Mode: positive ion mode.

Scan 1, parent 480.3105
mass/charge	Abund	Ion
97.066	7
117.093	6
135.116	5	C10H15+
149.063	6
183.100	5	C10H15O3+
242.288	11
281.227	5	C21H29+
294.204	5
306.280	7
308.297	31
323.255	5	C20H35O3+
339.290	100
340.295	20
341.296	7
461.361	5
463.325	7
474.790	5
480.310	13	C23H47NO7P+ (precursor)
Result: [M+H]+ of LPE 18:1, C23H46NO7P (rule-based lipid annotation). tR 360 s.

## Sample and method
Source: Homo sapiens
MS platform: maXis
Preparation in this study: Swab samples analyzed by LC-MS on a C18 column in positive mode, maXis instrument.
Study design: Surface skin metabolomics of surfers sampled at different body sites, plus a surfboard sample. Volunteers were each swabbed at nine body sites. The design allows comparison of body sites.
Sample: material: swab, mouth; method: C18 column, positive mode, maXis
Project: Surferbiome London
Keywords: surferbiome, american gut
